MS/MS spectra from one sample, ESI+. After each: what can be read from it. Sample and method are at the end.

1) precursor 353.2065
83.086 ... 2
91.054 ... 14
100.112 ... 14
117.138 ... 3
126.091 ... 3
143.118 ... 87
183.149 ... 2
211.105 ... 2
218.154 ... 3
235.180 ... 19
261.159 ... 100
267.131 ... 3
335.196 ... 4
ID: Ion C18H29N2O5+, likely [M+H]+ of C18H28N2O5; structure open. Retention 157 s.
Chance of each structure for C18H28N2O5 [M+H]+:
OCCN1CCN(CC(O)COCC2COc3ccccc3O2)CC1 0.35
other 0.65
Peak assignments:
335.196: C18H27N2O4+ (H2O lost)
261.159: C15H21N2O2+ (C3H8O3 lost)
235.180: C14H23N2O+ (C4H6O4 lost)
143.118: C7H15N2O+
100.112: C6H14N+
91.054: C7H7+

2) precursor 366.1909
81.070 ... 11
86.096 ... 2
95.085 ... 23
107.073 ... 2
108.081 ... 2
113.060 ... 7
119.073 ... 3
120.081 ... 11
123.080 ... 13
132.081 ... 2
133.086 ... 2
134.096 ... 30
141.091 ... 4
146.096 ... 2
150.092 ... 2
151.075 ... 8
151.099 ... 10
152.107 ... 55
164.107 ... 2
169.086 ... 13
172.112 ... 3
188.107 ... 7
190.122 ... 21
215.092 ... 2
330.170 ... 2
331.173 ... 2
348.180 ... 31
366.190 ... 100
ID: Ion C19H28NO6+, likely [M+H]+ of C19H27NO6; structure open. Retention 165 s.
Peak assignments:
366.190: C19H28NO6+ precursor
348.180: C19H26NO5+ (H2O lost)
215.092: C10H15O5+ (C9H13NO lost)
190.122: C12H16NO+ (C7H12O5 lost)
188.107: C12H14NO+ (C7H14O5 lost)
172.112: C12H14N+ (C7H14O6 lost)
169.086: C9H13O3+ (C10H15NO3 lost)
152.107: C9H14NO+
151.099: C9H13NO+•
151.075: C9H11O2+
141.091: C8H13O2+
134.096: C9H12N+
123.080: C8H11O+
120.081: C8H10N+
113.060: C6H9O2+
108.081: C7H10N+
95.085: C7H11+
86.096: C5H12N+
81.070: C6H9+

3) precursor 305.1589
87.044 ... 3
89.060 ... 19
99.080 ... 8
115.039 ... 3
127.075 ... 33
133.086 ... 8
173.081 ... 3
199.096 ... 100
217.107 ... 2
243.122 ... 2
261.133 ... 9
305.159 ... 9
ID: Ion formula probably C14H25O7+. Retention 150 s.
Peak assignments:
305.159: C14H25O7+ precursor
261.133: C12H21O6+ (C2H4O lost)
199.096: C10H15O4+ (C4H10O3 lost)
133.086: C6H13O3+ (C8H12O4 lost)
127.075: C7H11O2+ (C7H14O5 lost)
99.080: C6H11O+
89.060: C4H9O2+

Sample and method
Organism or sample type: Homo sapiens
Acquired on: Q Exactive
Material: tooth powder
Method: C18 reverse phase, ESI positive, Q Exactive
Extract: methanol-water (1:1)
Clinical group: no disease reported
Project: phase2 1000 teeth
Repository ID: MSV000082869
